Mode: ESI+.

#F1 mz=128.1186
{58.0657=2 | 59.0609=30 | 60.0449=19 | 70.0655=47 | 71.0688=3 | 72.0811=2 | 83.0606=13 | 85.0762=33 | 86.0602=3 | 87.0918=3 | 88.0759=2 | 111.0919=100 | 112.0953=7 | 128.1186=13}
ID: Composition C6H14N3+; not identified further. (p = 1.00). tR 7.5 min.
Structure candidates for C6H13N3 [M+H]+, most likely first: 2-(2-methyl-4,5-dihydroimidazol-1-yl)ethanamine, CC1=NCCN1CCN: 0.10 | something else: 0.90
Fragment ions: 59.0609: C2H7N2+ loss of C4H7N | 70.0655: C4H8N+ loss of C2H6N2 | 83.0606: C4H7N2+ loss of C2H7N | 85.0762: C4H9N2+ loss of C2H5N | 111.0919: C6H11N2+ loss of NH3 | 128.1186: C6H14N3+ precursor

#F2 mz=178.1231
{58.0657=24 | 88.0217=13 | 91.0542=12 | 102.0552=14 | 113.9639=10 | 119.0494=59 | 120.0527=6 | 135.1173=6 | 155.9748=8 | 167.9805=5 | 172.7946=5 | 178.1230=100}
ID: Composition C11H16NO+; not identified further. (p = 1.00). tR 5.8 min.
Structure candidates for C11H16NO [M]+, most likely first: trimethyl(phenacyl)azanium, C[N+](C)(C)CC(=O)c1ccccc1: 0.26 | (2-formylphenyl)methyl-trimethylazanium, C[N+](C)(C)Cc1ccccc1C=O: 0.20 | (3-formylphenyl)methyl-trimethylazanium, C[N+](C)(C)Cc1cccc(C=O)c1: 0.13 | [(E)-2-(4-hydroxyphenyl)ethenyl]-trimethylazanium, C[N+](C)(C)C=Cc1ccc(O)cc1: 0.12 | (4-formylphenyl)methyl-trimethylazanium, C[N+](C)(C)Cc1ccc(C=O)cc1: 0.05 | something else: 0.24
Fragment ions: 58.0657: C3H8N+ | 91.0542: C7H7+ loss of C4H9NO | 119.0494: C8H7O+ loss of C3H9N | 135.1173: C10H15+ loss of HNCO | 178.1230: C11H16NO+ precursor

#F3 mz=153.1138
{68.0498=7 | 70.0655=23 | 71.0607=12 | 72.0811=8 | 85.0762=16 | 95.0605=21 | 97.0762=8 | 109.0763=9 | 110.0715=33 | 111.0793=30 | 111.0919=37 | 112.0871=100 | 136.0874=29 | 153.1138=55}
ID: Composition C7H13N4+; not identified further. (p = 1.00). tR 7.8 min.
Fragment ions: 68.0498: C4H6N+ loss of C3H7N3 | 70.0655: C4H8N+ loss of C3H5N3 | 71.0607: C3H7N2+ loss of C4H6N2 | 72.0811: C4H10N+ loss of C3H3N3 | 85.0762: C4H9N2+ loss of C3H4N2 | 95.0605: C5H7N2+ loss of C2H6N2 | 97.0762: C5H9N2+ loss of C2H4N2 | 109.0763: C6H9N2+ loss of CH4N2 | 110.0715: C5H8N3+ loss of C2H5N | 111.0919: C6H11N2+ loss of CH2N2 | 112.0871: C5H10N3+ loss of C2H3N | 136.0874: C7H10N3+ loss of NH3 | 153.1138: C7H13N4+ precursor

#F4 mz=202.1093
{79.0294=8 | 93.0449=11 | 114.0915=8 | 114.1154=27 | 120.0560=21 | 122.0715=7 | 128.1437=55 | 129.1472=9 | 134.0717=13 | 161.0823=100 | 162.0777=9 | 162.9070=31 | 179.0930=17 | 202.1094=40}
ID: Composition C10H12N5+; not identified further. (p = 0.98). tR 7.6 min.
Fragment ions: 79.0294: C4H3N2+ | 93.0449: C5H5N2+ | 120.0560: C6H6N3+ loss of C4H6N2 | 122.0715: C6H8N3+ loss of C4H4N2 | 134.0717: C7H8N3+ loss of C3H4N2 | 161.0823: C8H9N4+ loss of C2H3N | 162.0777: C7H8N5+ loss of C3H4 | 202.1094: C10H12N5+ precursor

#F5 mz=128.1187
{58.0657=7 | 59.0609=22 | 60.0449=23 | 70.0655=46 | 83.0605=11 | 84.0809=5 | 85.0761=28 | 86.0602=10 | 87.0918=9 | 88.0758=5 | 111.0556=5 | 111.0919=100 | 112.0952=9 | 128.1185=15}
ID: Composition C6H14N3+; not identified further. (p = 1.00). tR 7.2 min.
Structure candidates for C6H13N3 [M+H]+, most likely first: 2-(2-methyl-4,5-dihydroimidazol-1-yl)ethanamine, CC1=NCCN1CCN: 0.10 | something else: 0.90
Fragment ions: 58.0657: C3H8N+ loss of C3H6N2 | 59.0609: C2H7N2+ loss of C4H7N | 70.0655: C4H8N+ loss of C2H6N2 | 83.0605: C4H7N2+ loss of C2H7N | 84.0809: C5H10N+ loss of CH4N2 | 85.0761: C4H9N2+ loss of C2H5N | 87.0918: C4H11N2+ loss of C2H3N | 111.0919: C6H11N2+ loss of NH3 | 128.1185: C6H14N3+ precursor

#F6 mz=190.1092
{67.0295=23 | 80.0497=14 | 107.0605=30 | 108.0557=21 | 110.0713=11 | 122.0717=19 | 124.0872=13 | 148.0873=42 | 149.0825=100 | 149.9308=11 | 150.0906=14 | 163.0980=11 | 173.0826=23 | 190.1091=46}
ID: Composition C9H12N5+; not identified further. (p = 0.99). tR 7.7 min.
Fragment ions: 67.0295: C3H3N2+ | 80.0497: C5H6N+ | 107.0605: C6H7N2+ loss of C3H5N3 | 108.0557: C5H6N3+ loss of C4H6N2 | 110.0713: C5H8N3+ loss of C4H4N2 | 122.0717: C6H8N3+ loss of C3H4N2 | 124.0872: C6H10N3+ loss of C3H2N2 | 148.0873: C8H10N3+ loss of CH2N2 | 149.0825: C7H9N4+ loss of C2H3N | 150.0906: C7H10N4+• | 163.0980: C8H11N4+ loss of HCN | 173.0826: C9H9N4+ loss of NH3 | 190.1091: C9H12N5+ precursor

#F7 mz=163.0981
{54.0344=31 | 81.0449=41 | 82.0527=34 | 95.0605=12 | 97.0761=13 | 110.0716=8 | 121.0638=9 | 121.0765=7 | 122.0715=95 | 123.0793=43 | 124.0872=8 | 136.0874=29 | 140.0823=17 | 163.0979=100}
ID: Composition C8H11N4+; not identified further. (p = 1.00). tR 7.6 min.
Fragment ions: 54.0344: C3H4N+ | 81.0449: C4H5N2+ loss of C4H6N2 | 95.0605: C5H7N2+ loss of C3H4N2 | 97.0761: C5H9N2+ loss of C3H2N2 | 110.0716: C5H8N3+ loss of C3H3N | 121.0765: C7H9N2+ loss of CH2N2 | 122.0715: C6H8N3+ loss of C2H3N | 123.0793: C6H9N3+• | 124.0872: C6H10N3+ loss of C2HN | 136.0874: C7H10N3+ loss of HCN | 163.0979: C8H11N4+ precursor

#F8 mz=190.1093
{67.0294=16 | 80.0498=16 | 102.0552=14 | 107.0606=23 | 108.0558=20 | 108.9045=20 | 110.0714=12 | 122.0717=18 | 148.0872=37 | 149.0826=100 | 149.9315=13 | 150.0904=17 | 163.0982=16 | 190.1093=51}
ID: Composition C9H12N5+; not identified further. (p = 0.99). tR 7.5 min.
Fragment ions: 67.0294: C3H3N2+ | 80.0498: C5H6N+ | 107.0606: C6H7N2+ loss of C3H5N3 | 108.0558: C5H6N3+ loss of C4H6N2 | 110.0714: C5H8N3+ loss of C4H4N2 | 122.0717: C6H8N3+ loss of C3H4N2 | 148.0872: C8H10N3+ loss of CH2N2 | 149.0826: C7H9N4+ loss of C2H3N | 150.0904: C7H10N4+• | 163.0982: C8H11N4+ loss of HCN | 190.1093: C9H12N5+ precursor

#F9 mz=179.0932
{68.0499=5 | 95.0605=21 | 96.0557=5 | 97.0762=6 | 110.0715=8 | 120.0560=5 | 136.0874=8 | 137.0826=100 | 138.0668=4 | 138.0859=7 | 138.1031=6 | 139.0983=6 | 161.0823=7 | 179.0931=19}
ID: Composition C8H11N4O+; not identified further. (p = 0.96). tR 7.8 min.
Fragment ions: 68.0499: C4H6N+ | 95.0605: C5H7N2+ loss of C3H4N2O | 96.0557: C4H6N3+ loss of C4H5NO | 97.0762: C5H9N2+ loss of C3H2N2O | 110.0715: C5H8N3+ loss of C3H3NO | 120.0560: C6H6N3+ loss of C2H5NO | 136.0874: C7H10N3+ loss of HNCO | 137.0826: C6H9N4+ loss of C2H2O | 161.0823: C8H9N4+ loss of H2O | 179.0931: C8H11N4O+ precursor

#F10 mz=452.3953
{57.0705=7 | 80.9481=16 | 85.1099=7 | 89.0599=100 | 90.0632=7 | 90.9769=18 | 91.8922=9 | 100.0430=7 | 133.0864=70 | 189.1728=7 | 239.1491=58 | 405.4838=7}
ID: Likely formula C24H50O6 ([M+NH4]+, ion C24H54NO6+). Likely class: Organooxygen compounds. (p = 0.93). tR 7.7 min.
Structure candidates for C24H50O6 [M+NH4]+, most likely first: CCCCCCCCCCCCCCOCCOCCOCCOCCOCCO: 0.44 | something else: 0.56
Fragment ions: 57.0705: C4H9+ | 239.1491: C10H23O6+

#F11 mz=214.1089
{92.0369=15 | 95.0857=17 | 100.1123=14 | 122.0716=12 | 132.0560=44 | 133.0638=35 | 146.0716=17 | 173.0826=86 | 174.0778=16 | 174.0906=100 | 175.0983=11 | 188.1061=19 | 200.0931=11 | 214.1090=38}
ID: Composition C11H12N5+; not identified further. (p = 0.96). tR 7.8 min.
Fragment ions: 92.0369: C5H4N2+• | 122.0716: C6H8N3+ loss of C5H4N2 | 132.0560: C7H6N3+ loss of C4H6N2 | 133.0638: C7H7N3+• | 146.0716: C8H8N3+ loss of C3H4N2 | 173.0826: C9H9N4+ loss of C2H3N | 174.0778: C8H8N5+ loss of C3H4 | 174.0906: C9H10N4+• | 175.0983: C9H11N4+ loss of C2HN | 188.1061: C10H12N4+• | 200.0931: C10H10N5+ loss of CH2 | 214.1090: C11H12N5+ precursor

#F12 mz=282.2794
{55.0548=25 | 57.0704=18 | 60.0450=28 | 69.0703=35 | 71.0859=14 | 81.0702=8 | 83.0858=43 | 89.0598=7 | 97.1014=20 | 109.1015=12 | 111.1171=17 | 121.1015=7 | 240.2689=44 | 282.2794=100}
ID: Composition C18H36NO+; not identified further. (p = 1.00). tR 5.6 min.
Fragment ions: 55.0548: C4H7+ | 57.0704: C4H9+ | 60.0450: C2H6NO+ | 69.0703: C5H9+ | 71.0859: C5H11+ | 81.0702: C6H9+ | 83.0858: C6H11+ | 97.1014: C7H13+ | 109.1015: C8H13+ | 111.1171: C8H15+ | 121.1015: C9H13+ | 240.2689: C16H34N+ loss of C2H2O | 282.2794: C18H36NO+ precursor

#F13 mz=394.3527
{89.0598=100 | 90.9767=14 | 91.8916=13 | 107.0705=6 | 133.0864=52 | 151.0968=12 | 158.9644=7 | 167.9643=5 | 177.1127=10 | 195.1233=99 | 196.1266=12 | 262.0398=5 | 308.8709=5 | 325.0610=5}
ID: Likely formula C21H44O5 ([M+NH4]+, ion C21H48NO5+). (p = 0.96). tR 7.6 min.
Structure candidates for C21H44O5 [M+NH4]+, most likely first: 2-[2-[2-(2-tridecoxyethoxy)ethoxy]ethoxy]ethanol, CCCCCCCCCCCCCOCCOCCOCCOCCO: 0.13 | 2-[2-[2-(2-tridecan-7-yloxyethoxy)ethoxy]ethoxy]ethanol, CCCCCCC(CCCCCC)OCCOCCOCCOCCO: 0.06 | CCCCCCCCCCCC(C)OCCOCCOCCOCCO (in silico): 0.04 | something else: 0.77
Fragment ions: 107.0705: C4H11O3+ | 151.0968: C6H15O4+ | 195.1233: C8H19O5+

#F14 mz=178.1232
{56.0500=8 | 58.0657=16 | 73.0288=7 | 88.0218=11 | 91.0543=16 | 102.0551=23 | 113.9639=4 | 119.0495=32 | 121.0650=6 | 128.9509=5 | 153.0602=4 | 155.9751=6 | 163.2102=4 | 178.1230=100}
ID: Composition C11H16NO+; not identified further. (p = 1.00). tR 6.5 min.
Structure candidates for C11H16NO [M]+, most likely first: (2-formylphenyl)methyl-trimethylazanium, C[N+](C)(C)Cc1ccccc1C=O: 0.22 | trimethyl(phenacyl)azanium, C[N+](C)(C)CC(=O)c1ccccc1: 0.17 | trimethyl-(4-methylbenzoyl)azanium, Cc1ccc(C(=O)[N+](C)(C)C)cc1: 0.06 | [(E)-2-(4-hydroxyphenyl)ethenyl]-trimethylazanium, C[N+](C)(C)C=Cc1ccc(O)cc1: 0.05 | (3-formylphenyl)methyl-trimethylazanium, C[N+](C)(C)Cc1cccc(C=O)c1: 0.05 | something else: 0.45
Fragment ions: 56.0500: C3H6N+ | 58.0657: C3H8N+ | 91.0543: C7H7+ loss of C4H9NO | 119.0495: C8H7O+ loss of C3H9N | 121.0650: C8H9O+ loss of C3H7N | 178.1230: C11H16NO+ precursor

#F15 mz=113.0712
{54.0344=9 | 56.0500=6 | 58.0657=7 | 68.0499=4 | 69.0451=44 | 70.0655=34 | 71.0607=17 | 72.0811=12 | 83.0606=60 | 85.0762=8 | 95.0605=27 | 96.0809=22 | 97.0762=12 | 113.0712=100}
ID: Likely formula C5H8N2O ([M+H]+, ion C5H9N2O+). (p = 0.75). tR 7.5 min.
Fragment ions: 54.0344: C3H4N+ loss of C2H5NO | 56.0500: C3H6N+ loss of C2H3NO | 58.0657: C3H8N+ loss of C2HNO | 68.0499: C4H6N+ loss of CH3NO | 69.0451: C3H5N2+ loss of C2H4O | 70.0655: C4H8N+ loss of HNCO | 71.0607: C3H7N2+ loss of C2H2O | 83.0606: C4H7N2+ loss of CH2O | 85.0762: C4H9N2+ loss of CO | 95.0605: C5H7N2+ loss of H2O | 113.0712: C5H9N2O+ precursor

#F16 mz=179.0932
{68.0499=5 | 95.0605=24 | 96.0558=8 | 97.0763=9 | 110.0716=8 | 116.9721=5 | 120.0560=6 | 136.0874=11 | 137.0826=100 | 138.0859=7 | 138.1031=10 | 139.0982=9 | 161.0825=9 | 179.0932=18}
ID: Composition C8H11N4O+; not identified further. (p = 0.96). tR 7.7 min.
Fragment ions: 68.0499: C4H6N+ | 95.0605: C5H7N2+ loss of C3H4N2O | 96.0558: C4H6N3+ loss of C4H5NO | 97.0763: C5H9N2+ loss of C3H2N2O | 110.0716: C5H8N3+ loss of C3H3NO | 120.0560: C6H6N3+ loss of C2H5NO | 136.0874: C7H10N3+ loss of HNCO | 137.0826: C6H9N4+ loss of C2H2O | 161.0825: C8H9N4+ loss of H2O | 179.0932: C8H11N4O+ precursor

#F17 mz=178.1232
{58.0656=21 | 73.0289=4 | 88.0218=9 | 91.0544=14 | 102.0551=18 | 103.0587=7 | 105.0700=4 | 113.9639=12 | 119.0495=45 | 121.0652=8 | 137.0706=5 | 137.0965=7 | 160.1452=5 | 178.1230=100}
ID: Composition C11H16NO+; not identified further. (p = 1.00). tR 6.0 min.
Structure candidates for C11H16NO [M]+, most likely first: trimethyl(phenacyl)azanium, C[N+](C)(C)CC(=O)c1ccccc1: 0.26 | (2-formylphenyl)methyl-trimethylazanium, C[N+](C)(C)Cc1ccccc1C=O: 0.20 | (3-formylphenyl)methyl-trimethylazanium, C[N+](C)(C)Cc1cccc(C=O)c1: 0.13 | [(E)-2-(4-hydroxyphenyl)ethenyl]-trimethylazanium, C[N+](C)(C)C=Cc1ccc(O)cc1: 0.12 | (4-formylphenyl)methyl-trimethylazanium, C[N+](C)(C)Cc1ccc(C=O)cc1: 0.05 | something else: 0.24
Fragment ions: 58.0656: C3H8N+ | 91.0544: C7H7+ loss of C4H9NO | 105.0700: C8H9+ loss of C3H7NO | 119.0495: C8H7O+ loss of C3H9N | 121.0652: C8H9O+ loss of C3H7N | 137.0965: C9H13O+ loss of C2H3N | 178.1230: C11H16NO+ precursor

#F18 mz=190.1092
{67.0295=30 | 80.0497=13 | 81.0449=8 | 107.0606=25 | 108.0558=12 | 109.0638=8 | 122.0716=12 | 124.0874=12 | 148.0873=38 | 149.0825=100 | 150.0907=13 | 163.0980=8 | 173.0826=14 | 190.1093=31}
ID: Composition C9H12N5+; not identified further. (p = 0.99). tR 7.8 min.
Fragment ions: 67.0295: C3H3N2+ | 80.0497: C5H6N+ | 81.0449: C4H5N2+ | 107.0606: C6H7N2+ loss of C3H5N3 | 108.0558: C5H6N3+ loss of C4H6N2 | 122.0716: C6H8N3+ loss of C3H4N2 | 124.0874: C6H10N3+ loss of C3H2N2 | 148.0873: C8H10N3+ loss of CH2N2 | 149.0825: C7H9N4+ loss of C2H3N | 150.0907: C7H10N4+• | 163.0980: C8H11N4+ loss of HCN | 173.0826: C9H9N4+ loss of NH3 | 190.1093: C9H12N5+ precursor

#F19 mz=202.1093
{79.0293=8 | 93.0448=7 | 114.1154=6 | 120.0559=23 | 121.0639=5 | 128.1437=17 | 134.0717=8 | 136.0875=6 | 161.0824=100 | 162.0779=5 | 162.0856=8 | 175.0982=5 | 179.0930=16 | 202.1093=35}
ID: Composition C10H12N5+; not identified further. (p = 0.98). tR 7.8 min.
Fragment ions: 79.0293: C4H3N2+ | 93.0448: C5H5N2+ | 120.0559: C6H6N3+ loss of C4H6N2 | 134.0717: C7H8N3+ loss of C3H4N2 | 136.0875: C7H10N3+ loss of C3H2N2 | 161.0824: C8H9N4+ loss of C2H3N | 162.0779: C7H8N5+ loss of C3H4 | 175.0982: C9H11N4+ loss of HCN | 202.1093: C10H12N5+ precursor

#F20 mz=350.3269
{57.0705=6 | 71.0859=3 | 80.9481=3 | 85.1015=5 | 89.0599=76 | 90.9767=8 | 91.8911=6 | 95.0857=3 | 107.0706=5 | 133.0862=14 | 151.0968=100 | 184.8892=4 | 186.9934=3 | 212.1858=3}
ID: Likely formula C19H40O4 ([M+NH4]+, ion C19H44NO4+). Likely class: Organooxygen compounds. (p = 0.94). tR 7.5 min.
Structure candidates for C19H40O4 [M+NH4]+, most likely first: 2-[2-(2-tridecoxyethoxy)ethoxy]ethanol, CCCCCCCCCCCCCOCCOCCOCCO: 0.50 | 2-[2-(2-tridecan-2-yloxyethoxy)ethoxy]ethanol, CCCCCCCCCCCC(C)OCCOCCOCCO: 0.09 | something else: 0.41
Fragment ions: 57.0705: C4H9+ | 85.1015: C6H13+ | 107.0706: C4H11O3+ | 151.0968: C6H15O4+

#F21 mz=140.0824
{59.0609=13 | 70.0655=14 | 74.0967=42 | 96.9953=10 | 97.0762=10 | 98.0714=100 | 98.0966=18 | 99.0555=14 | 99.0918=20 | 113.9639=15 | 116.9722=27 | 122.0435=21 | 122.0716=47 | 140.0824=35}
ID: Likely formula C6H9N3O ([M+H]+, ion C6H10N3O+). (p = 0.91). tR 7.4 min.
Fragment ions: 59.0609: C2H7N2+ loss of C4H3NO | 70.0655: C4H8N+ loss of C2H2N2O | 97.0762: C5H9N2+ loss of HNCO | 98.0714: C4H8N3+ loss of C2H2O | 99.0555: C4H7N2O+ loss of C2H3N | 122.0716: C6H8N3+ loss of H2O | 140.0824: C6H10N3O+ precursor

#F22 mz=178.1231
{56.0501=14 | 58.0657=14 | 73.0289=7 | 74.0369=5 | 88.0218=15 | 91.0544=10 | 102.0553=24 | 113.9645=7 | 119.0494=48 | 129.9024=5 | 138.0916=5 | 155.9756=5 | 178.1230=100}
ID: Composition C11H16NO+; not identified further. (p = 1.00). tR 6.7 min.
Structure candidates for C11H16NO [M]+, most likely first: trimethyl(phenacyl)azanium, C[N+](C)(C)CC(=O)c1ccccc1: 0.26 | (2-formylphenyl)methyl-trimethylazanium, C[N+](C)(C)Cc1ccccc1C=O: 0.20 | (3-formylphenyl)methyl-trimethylazanium, C[N+](C)(C)Cc1cccc(C=O)c1: 0.13 | [(E)-2-(4-hydroxyphenyl)ethenyl]-trimethylazanium, C[N+](C)(C)C=Cc1ccc(O)cc1: 0.12 | (4-formylphenyl)methyl-trimethylazanium, C[N+](C)(C)Cc1ccc(C=O)cc1: 0.05 | something else: 0.24
Fragment ions: 56.0501: C3H6N+ | 58.0657: C3H8N+ | 91.0544: C7H7+ loss of C4H9NO | 119.0494: C8H7O+ loss of C3H9N | 138.0916: C8H12NO+ loss of C3H4 | 178.1230: C11H16NO+ precursor

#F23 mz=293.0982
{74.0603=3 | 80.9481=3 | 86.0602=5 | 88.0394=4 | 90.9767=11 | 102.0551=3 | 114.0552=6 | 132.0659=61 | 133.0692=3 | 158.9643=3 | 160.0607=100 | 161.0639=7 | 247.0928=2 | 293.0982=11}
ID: [M+H]+, C10H16N2O8, O=C(O)CN(CCN(CC(=O)O)CC(=O)O)CC(=O)O, EDTA [level 2]. tR 5.8 min.
Fragment ions: 74.0603: C3H8NO+ | 86.0602: C4H8NO+ | 88.0394: C3H6NO2+ | 102.0551: C4H8NO2+ | 114.0552: C5H8NO2+ | 132.0659: C5H10NO3+ | 160.0607: C6H10NO4+ (piece *CCN(CC(=O)O)CC(=O)O) | 247.0928: C9H15N2O6+ loss of CH2O2 | 293.0982: C10H17N2O8+ precursor

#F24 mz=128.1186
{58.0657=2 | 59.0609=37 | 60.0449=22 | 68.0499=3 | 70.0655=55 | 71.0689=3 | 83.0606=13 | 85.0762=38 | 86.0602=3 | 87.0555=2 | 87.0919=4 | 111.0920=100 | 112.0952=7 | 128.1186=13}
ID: Composition C6H14N3+; not identified further. (p = 1.00). tR 7.7 min.
Structure candidates for C6H13N3 [M+H]+, most likely first: 2-(2-methyl-4,5-dihydroimidazol-1-yl)ethanamine, CC1=NCCN1CCN: 0.10 | something else: 0.90
Fragment ions: 59.0609: C2H7N2+ loss of C4H7N | 70.0655: C4H8N+ loss of C2H6N2 | 83.0606: C4H7N2+ loss of C2H7N | 85.0762: C4H9N2+ loss of C2H5N | 111.0920: C6H11N2+ loss of NH3 | 128.1186: C6H14N3+ precursor

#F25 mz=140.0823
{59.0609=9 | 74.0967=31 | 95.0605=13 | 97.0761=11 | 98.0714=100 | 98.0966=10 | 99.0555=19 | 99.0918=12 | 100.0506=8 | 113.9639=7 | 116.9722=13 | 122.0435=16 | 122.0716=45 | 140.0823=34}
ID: Likely formula C6H9N3O ([M+H]+, ion C6H10N3O+). (p = 0.94). tR 7.5 min.
Fragment ions: 59.0609: C2H7N2+ loss of C4H3NO | 95.0605: C5H7N2+ loss of CH3NO | 97.0761: C5H9N2+ loss of HNCO | 98.0714: C4H8N3+ loss of C2H2O | 99.0555: C4H7N2O+ loss of C2H3N | 100.0506: C3H6N3O+ loss of C3H4 | 122.0716: C6H8N3+ loss of H2O | 140.0823: C6H10N3O+ precursor

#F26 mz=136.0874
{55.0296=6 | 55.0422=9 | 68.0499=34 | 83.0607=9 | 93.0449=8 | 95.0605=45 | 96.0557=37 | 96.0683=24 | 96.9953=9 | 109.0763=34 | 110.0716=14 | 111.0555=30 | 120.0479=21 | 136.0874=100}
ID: Composition C7H10N3+; not identified further. (p = 0.94). tR 7.5 min.
Fragment ions: 55.0296: C2H3N2+ loss of C5H7N | 68.0499: C4H6N+ loss of C3H4N2 | 83.0607: C4H7N2+ loss of C3H3N | 93.0449: C5H5N2+ loss of C2H5N | 95.0605: C5H7N2+ loss of C2H3N | 96.0557: C4H6N3+ loss of C3H4 | 109.0763: C6H9N2+ loss of HCN | 110.0716: C5H8N3+ loss of C2H2 | 136.0874: C7H10N3+ precursor

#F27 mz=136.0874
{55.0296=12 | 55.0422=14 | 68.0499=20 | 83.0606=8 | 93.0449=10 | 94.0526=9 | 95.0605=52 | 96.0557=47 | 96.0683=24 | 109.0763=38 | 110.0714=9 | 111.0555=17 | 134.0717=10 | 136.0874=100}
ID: Composition C7H10N3+; not identified further. (p = 0.94). tR 7.8 min.
Fragment ions: 55.0296: C2H3N2+ loss of C5H7N | 68.0499: C4H6N+ loss of C3H4N2 | 83.0606: C4H7N2+ loss of C3H3N | 93.0449: C5H5N2+ loss of C2H5N | 94.0526: C5H6N2+• | 95.0605: C5H7N2+ loss of C2H3N | 96.0557: C4H6N3+ loss of C3H4 | 109.0763: C6H9N2+ loss of HCN | 110.0714: C5H8N3+ loss of C2H2 | 136.0874: C7H10N3+ precursor

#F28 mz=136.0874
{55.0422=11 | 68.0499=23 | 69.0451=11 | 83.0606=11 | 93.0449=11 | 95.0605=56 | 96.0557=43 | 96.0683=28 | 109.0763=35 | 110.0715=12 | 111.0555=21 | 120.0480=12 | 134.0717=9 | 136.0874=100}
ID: Composition C7H10N3+; not identified further. (p = 0.94). tR 7.7 min.
Fragment ions: 68.0499: C4H6N+ loss of C3H4N2 | 69.0451: C3H5N2+ loss of C4H5N | 83.0606: C4H7N2+ loss of C3H3N | 93.0449: C5H5N2+ loss of C2H5N | 95.0605: C5H7N2+ loss of C2H3N | 96.0557: C4H6N3+ loss of C3H4 | 109.0763: C6H9N2+ loss of HCN | 110.0715: C5H8N3+ loss of C2H2 | 136.0874: C7H10N3+ precursor

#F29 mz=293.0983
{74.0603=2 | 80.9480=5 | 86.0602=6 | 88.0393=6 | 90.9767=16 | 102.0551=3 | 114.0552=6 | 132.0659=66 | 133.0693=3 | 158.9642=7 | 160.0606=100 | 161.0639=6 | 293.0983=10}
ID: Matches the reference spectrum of EDTA. Formula C10H16N2O8, ion [M+H]+, structure O=C(O)CN(CCN(CC(=O)O)CC(=O)O)CC(=O)O. tR 6.0 min.
Fragment ions: 74.0603: C3H8NO+ | 86.0602: C4H8NO+ | 88.0393: C3H6NO2+ | 102.0551: C4H8NO2+ | 114.0552: C5H8NO2+ | 132.0659: C5H10NO3+ | 160.0606: C6H10NO4+ (piece *CCN(CC(=O)O)CC(=O)O) | 293.0983: C10H17N2O8+ precursor

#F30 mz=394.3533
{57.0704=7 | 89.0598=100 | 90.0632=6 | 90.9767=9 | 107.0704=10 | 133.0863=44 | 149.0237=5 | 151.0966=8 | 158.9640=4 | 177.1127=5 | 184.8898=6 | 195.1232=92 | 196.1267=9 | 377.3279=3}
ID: Likely formula C21H44O5 ([M+NH4]+, ion C21H48NO5+). Likely class: Organooxygen compounds. (p = 0.97). tR 7.4 min.
Structure candidates for C21H44O5 [M+NH4]+, most likely first: 2-[2-[2-(2-tridecoxyethoxy)ethoxy]ethoxy]ethanol, CCCCCCCCCCCCCOCCOCCOCCOCCO: 0.13 | 2-[2-[2-(2-tridecan-7-yloxyethoxy)ethoxy]ethoxy]ethanol, CCCCCCC(CCCCCC)OCCOCCOCCOCCO: 0.06 | CCCCCCCCCCCC(C)OCCOCCOCCOCCO (in silico): 0.04 | something else: 0.77
Fragment ions: 57.0704: C4H9+ | 107.0704: C4H11O3+ | 151.0966: C6H15O4+ | 195.1232: C8H19O5+

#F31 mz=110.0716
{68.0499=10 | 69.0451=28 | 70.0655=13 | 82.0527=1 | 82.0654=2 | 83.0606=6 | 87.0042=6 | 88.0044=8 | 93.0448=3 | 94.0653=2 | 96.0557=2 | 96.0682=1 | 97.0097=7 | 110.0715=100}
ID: Composition C5H8N3+; not identified further. (p = 1.00). tR 7.5 min.
Fragment ions: 68.0499: C4H6N+ loss of CH2N2 | 69.0451: C3H5N2+ loss of C2H3N | 70.0655: C4H8N+ loss of CN2 | 83.0606: C4H7N2+ loss of HCN | 93.0448: C5H5N2+ loss of NH3 | 96.0557: C4H6N3+ loss of CH2 | 110.0715: C5H8N3+ precursor

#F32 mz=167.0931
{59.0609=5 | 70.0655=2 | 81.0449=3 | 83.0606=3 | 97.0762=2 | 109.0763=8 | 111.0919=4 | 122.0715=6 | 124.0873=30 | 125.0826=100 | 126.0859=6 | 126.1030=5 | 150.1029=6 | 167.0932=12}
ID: Composition C7H11N4O+; not identified further. (p = 0.98). tR 7.7 min.
Fragment ions: 59.0609: C2H7N2+ | 109.0763: C6H9N2+ loss of CH2N2O | 122.0715: C6H8N3+ loss of CH3NO | 124.0873: C6H10N3+ loss of HNCO | 125.0826: C5H9N4+ loss of C2H2O | 167.0932: C7H11N4O+ precursor

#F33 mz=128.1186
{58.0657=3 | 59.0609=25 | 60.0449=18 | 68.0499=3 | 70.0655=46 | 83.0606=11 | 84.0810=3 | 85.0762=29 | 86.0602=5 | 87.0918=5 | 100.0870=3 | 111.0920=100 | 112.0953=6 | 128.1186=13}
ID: Composition C6H14N3+; not identified further. (p = 1.00). tR 7.3 min.
Structure candidates for C6H13N3 [M+H]+, most likely first: 2-(2-methyl-4,5-dihydroimidazol-1-yl)ethanamine, CC1=NCCN1CCN: 0.10 | something else: 0.90
Fragment ions: 59.0609: C2H7N2+ loss of C4H7N | 70.0655: C4H8N+ loss of C2H6N2 | 83.0606: C4H7N2+ loss of C2H7N | 85.0762: C4H9N2+ loss of C2H5N | 87.0918: C4H11N2+ loss of C2H3N | 111.0920: C6H11N2+ loss of NH3 | 128.1186: C6H14N3+ precursor

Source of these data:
Organism: Rattus norvegicus
Mass spectrometer: Q Exactive
Sex: female
Data set: Nicotine Feeding Response Metabolomics
